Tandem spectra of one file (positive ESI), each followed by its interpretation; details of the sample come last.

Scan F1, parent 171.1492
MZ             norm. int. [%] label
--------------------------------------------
83.086         14             C6H11+ (C3H8N2O lost)
88.953         6
89.071         92             C3H9N2O+ (C6H10 lost)
97.008         2
97.065         2
100.112        5              C6H14N+ (C3H5NO lost)
111.080        2
120.023        2
130.008        4
130.123        12             C7H16NO+ (C2H3N lost)
143.086        2
148.018        4
156.093        3
171.149        100            C9H19N2O+ precursor
Result: Ion C9H19N2O+, likely [M+H]+ of C9H18N2O; structure open. Estimated probability 0.92. It comes off at 5.6 min.
Possible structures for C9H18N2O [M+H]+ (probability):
- 2-amino-N-cyclohexylpropanamide, CC(N)C(=O)NC1CCCCC1 8%
- 2-(methylamino)-N-(1-methylcyclopentyl)acetamide, CNCC(=O)NC1(C)CCCC1 4%
- 1-Cyclohexyl-3-ethylurea, CCNC(=O)NC1CCCCC1 4%
- other 84%

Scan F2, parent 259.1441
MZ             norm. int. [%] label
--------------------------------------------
107.085        3              C8H11+ (C7H8N2O2 lost)
131.086        5              C10H11+ (C5H8N2O2 lost)
138.092        4              C8H12NO+ (C7H7NO lost)
145.102        5              C11H13+ (C4H6N2O2 lost)
171.104        3
171.118        4              C13H15+ (C2H4N2O2 lost)
186.091        4              C12H12NO+ (C3H7NO lost)
186.128        10             C13H16N+ (C2H3NO2 lost)
199.099        7              C13H13NO+•
214.123        39             C14H16NO+ (CH3NO lost)
218.116        8
224.138        3
227.095        3
231.150        4              C14H19N2O+ (CO lost)
242.118        40             C15H16NO2+ (NH3 lost)
243.113        7              C14H15N2O2+ (CH4 lost)
244.121        29             C14H16N2O2+•
259.145        100            C15H19N2O2+ precursor
Result: Ion formula C15H19N2O2+; adduct and structure open. Estimated probability 1.00. It comes off at 6.0 min.

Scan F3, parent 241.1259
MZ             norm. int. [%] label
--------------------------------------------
81.070         17             C6H9+ (C7H12O2S lost)
85.029         17             C4H5O2+ (C9H16S lost)
85.065         41             C5H9O+ (C8H12OS lost)
93.070         19             C7H9+ (C6H12O2S lost)
95.085         16             C7H11+ (C6H10O2S lost)
105.070        37             C8H9+ (C5H12O2S lost)
107.086        25             C8H11+ (C5H10O2S lost)
119.016        73             C4H7O2S+ (C9H14 lost)
119.086        22             C9H11+ (C4H10O2S lost)
121.101        90             C9H13+ (C4H8O2S lost)
123.080        19             C8H11O+ (C5H10OS lost)
123.117        48             C9H15+ (C4H6O2S lost)
125.096        17             C8H13O+ (C5H8OS lost)
131.086        19             C10H11+ (C3H10O2S lost)
165.073        87             C10H13S+ (C3H8O2 lost)
173.132        27             C13H17+ (H4O2S lost)
191.144        19             C13H19O+ (H2OS lost)
241.127        100            C13H21O2S+ precursor
Result: Precursor ion composition C13H21O2S+; no structure assigned. It comes off at 6.2 min.

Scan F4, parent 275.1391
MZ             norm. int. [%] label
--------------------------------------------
93.070         3
95.086         6              C7H11+ (C8H8N2O3 lost)
105.070        3
108.081        11             C7H10N+ (C8H9NO3 lost)
110.060        100            C6H8NO+ (C9H11NO2 lost)
136.076        26             C8H10NO+ (C7H9NO2 lost)
152.071        18             C8H10NO2+ (C7H9NO lost)
159.117        3
166.086        18             C9H12NO2+ (C6H7NO lost)
173.096        4
180.102        13             C10H14NO2+ (C5H5NO lost)
210.951        3
230.118        6              C14H16NO2+ (CH3NO lost)
243.114        5
247.146        4
257.153        4
258.113        14             C15H16NO3+ (NH3 lost)
275.140        63             C15H19N2O3+ precursor
Result: Ion formula C15H19N2O3+; adduct and structure open. Estimated probability 0.94. It comes off at 5.4 min.

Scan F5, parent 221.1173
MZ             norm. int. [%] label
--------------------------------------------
85.029         44             C4H5O2+ (C9H12O lost)
105.070        5              C8H9+ (C5H8O3 lost)
107.086        3
109.101        9              C8H13+ (C5H4O3 lost)
119.086        4
122.073        5
133.102        6              C10H13+ (C3H4O3 lost)
135.080        4
137.060        5              C8H9O2+ (C5H8O lost)
137.096        100            C9H13O+ (C4H4O2 lost)
157.102        3
161.096        7              C11H13O+ (C2H4O2 lost)
163.076        5              C10H11O2+ (C3H6O lost)
175.112        5              C12H15O+ (CH2O2 lost)
179.107        12             C11H15O2+ (C2H2O lost)
203.105        5
204.102        4
221.116        23             C13H17O3+ precursor
Result: Ion formula C13H17O3+; adduct and structure open. Estimated probability 1.00. It comes off at 5.9 min.

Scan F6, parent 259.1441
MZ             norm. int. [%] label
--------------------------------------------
105.070        2              C8H9+ (C7H10N2O2 lost)
124.076        6              C7H10NO+ (C8H9NO lost)
136.076        4              C8H10NO+ (C7H9NO lost)
143.085        2              C11H11+ (C4H8N2O2 lost)
157.101        3              C12H13+ (C3H6N2O2 lost)
158.098        3
186.091        10             C12H12NO+ (C3H7NO lost)
186.128        4              C13H16N+ (C2H3NO2 lost)
188.108        2              C12H14NO+ (C3H5NO lost)
203.117        7              C12H15N2O+ (C3H4O lost)
214.123        17             C14H16NO+ (CH3NO lost)
217.135        2
224.107        3              C15H14NO+ (H2O + NH3 lost)
241.135        7              C15H17N2O+ (H2O lost)
242.118        28             C15H16NO2+ (NH3 lost)
243.113        2              C14H15N2O2+ (CH4 lost)
244.120        11             C14H16N2O2+•
259.145        100            C15H19N2O2+ precursor
Result: Ion C15H19N2O2+, likely [M+H]+ of C15H18N2O2; structure open. Estimated probability 0.83. It comes off at 5.8 min.

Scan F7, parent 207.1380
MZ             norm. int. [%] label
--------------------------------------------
83.049         11             C5H7O+ (C8H12O lost)
95.086         14             C7H11+ (C6H8O2 lost)
105.070        10             C8H9+ (C5H10O2 lost)
107.085        7              C8H11+ (C5H8O2 lost)
109.065        8              C7H9O+ (C6H10O lost)
119.086        9              C9H11+ (C4H8O2 lost)
121.101        8              C9H13+ (C4H6O2 lost)
123.080        100            C8H11O+ (C5H8O lost)
133.101        6              C10H13+ (C3H6O2 lost)
147.080        6              C10H11O+ (C3H8O lost)
147.117        12             C11H15+ (C2H4O2 lost)
149.096        15             C10H13O+ (C3H6O lost)
161.096        8              C11H13O+ (C2H6O lost)
161.133        13             C12H17+ (CH2O2 lost)
165.128        10             C11H17O+ (C2H2O lost)
171.117        13             C13H15+ (2 H2O lost)
189.127        32             C13H17O+ (H2O lost)
207.138        46             C13H19O2+ precursor
Result: Ion formula C13H19O2+; adduct and structure open. Estimated probability 1.00. It comes off at 6.2 min.
Possible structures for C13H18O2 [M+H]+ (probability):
- 4-Oxo-b-ionone, CC(=O)C=CC1=C(C)C(=O)CCC1(C)C 8%
- 3,5,5-trimethyl-4-[(E)-3-oxobut-1-enyl]cyclohex-2-en-1-one, CC(=O)C=CC1C(C)=CC(=O)CC1(C)C 5%
- CC1=CCC2(O1)C(C)=CC(=O)CC2(C)C 5%
- other 82%

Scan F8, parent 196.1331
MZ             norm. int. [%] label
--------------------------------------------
105.070        4              C8H9+ (C3H9NO2 lost)
107.086        3
113.964        5
122.097        3
133.065        4
150.091        12             C9H12NO+ (C2H6O lost)
150.128        4
164.107        4              C10H14NO+ (CH4O lost)
178.123        100            C11H16NO+ (H2O lost)
196.133        63             C11H18NO2+ precursor
Result: Ion formula C11H18NO2+; adduct and structure open. Estimated probability 1.00. It comes off at 6.1 min.

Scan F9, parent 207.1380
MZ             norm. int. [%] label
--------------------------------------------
105.070        16             C8H9+ (C5H10O2 lost)
119.085        21             C9H11+ (C4H8O2 lost)
121.101        13             C9H13+ (C4H6O2 lost)
133.101        29             C10H13+ (C3H6O2 lost)
135.080        14             C9H11O+ (C4H8O lost)
143.086        9              C11H11+ (C2H8O2 lost)
145.101        22             C11H13+ (C2H6O2 lost)
147.081        18             C10H11O+ (C3H8O lost)
147.117        17             C11H15+ (C2H4O2 lost)
149.096        18             C10H13O+ (C3H6O lost)
160.089        8
161.096        21             C11H13O+ (C2H6O lost)
161.133        17             C12H17+ (CH2O2 lost)
163.112        100            C11H15O+ (C2H4O lost)
171.117        11             C13H15+ (2 H2O lost)
189.091        11
189.127        59             C13H17O+ (H2O lost)
207.137        67             C13H19O2+ precursor
Result: Ion formula C13H19O2+; adduct and structure open. Estimated probability 1.00. It comes off at 5.6 min.

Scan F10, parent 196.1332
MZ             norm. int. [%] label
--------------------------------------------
105.070        7              C8H9+ (C3H9NO2 lost)
107.085        4              C8H11+ (C3H7NO2 lost)
113.964        17
122.096        5              C8H12N+ (C3H6O2 lost)
131.975        3
133.065        5              C9H9O+ (C2H9NO lost)
136.076        3
150.091        18             C9H12NO+ (C2H6O lost)
150.128        4              C10H16N+ (CH2O2 lost)
163.099        2
164.070        6
164.107        2
178.123        100            C11H16NO+ (H2O lost)
196.133        45             C11H18NO2+ precursor
Result: Ion formula C11H18NO2+; adduct and structure open. Estimated probability 1.00. It comes off at 6.0 min.

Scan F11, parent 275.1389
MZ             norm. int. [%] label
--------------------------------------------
97.065         2              C6H9O+ (C9H10N2O2 lost)
136.076        2              C8H10NO+ (C7H9NO2 lost)
145.101        3              C11H13+ (C4H6N2O3 lost)
160.076        6              C10H10NO+ (C5H9NO2 lost)
172.076        2              C11H10NO+ (C4H9NO2 lost)
186.128        4              C13H16N+ (C2H3NO3 lost)
187.086        6              C11H11N2O+ (C4H8O2 lost)
188.071        2              C11H10NO2+ (C4H9NO lost)
188.094        3              C11H12N2O+•
212.107        2              C14H14NO+ (CH5NO2 lost)
214.123        18             C14H16NO+ (CH3NO2 lost)
228.089        3              C13H12N2O2+•
229.098        2
230.118        2              C14H16NO2+ (CH3NO lost)
232.133        18             C14H18NO2+ (HNCO lost)
242.105        2              C14H14N2O2+•
257.129        13             C15H17N2O2+ (H2O lost)
275.139        100            C15H19N2O3+ precursor
Result: Ion formula probably C15H19N2O3+. Estimated probability 0.87. It comes off at 5.6 min.

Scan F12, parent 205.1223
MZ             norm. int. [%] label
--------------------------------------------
105.070        10             C8H9+ (C5H8O2 lost)
109.065        4              C7H9O+ (C6H8O lost)
117.070        5              C9H9+ (C4H8O2 lost)
119.085        8              C9H11+ (C4H6O2 lost)
121.065        5              C8H9O+ (C5H8O lost)
121.101        6              C9H13+ (C4H4O2 lost)
131.085        9              C10H11+ (C3H6O2 lost)
133.101        4              C10H13+ (C3H4O2 lost)
135.080        4              C9H11O+ (C4H6O lost)
135.117        9              C10H15+ (C3H2O2 lost)
145.101        17             C11H13+ (C2H4O2 lost)
159.080        5              C11H11O+ (C2H6O lost)
159.117        28             C12H15+ (CH2O2 lost)
163.112        16             C11H15O+ (C2H2O lost)
177.128        9              C12H17O+ (CO lost)
187.075        6
187.111        15             C13H15O+ (H2O lost)
205.122        100            C13H17O2+ precursor
Result: Ion formula C13H17O2+; adduct and structure open. Estimated probability 1.00. It comes off at 6.1 min.

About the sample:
Source given for the study: environmental samples
Acquired on: Q Exactive
Extract: solid phase extraction (PPL), methanol
Method: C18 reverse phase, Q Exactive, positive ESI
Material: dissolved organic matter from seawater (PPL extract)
Setting: oxycline
Data set: Lab ETNP 2017 and 2018
MassIVE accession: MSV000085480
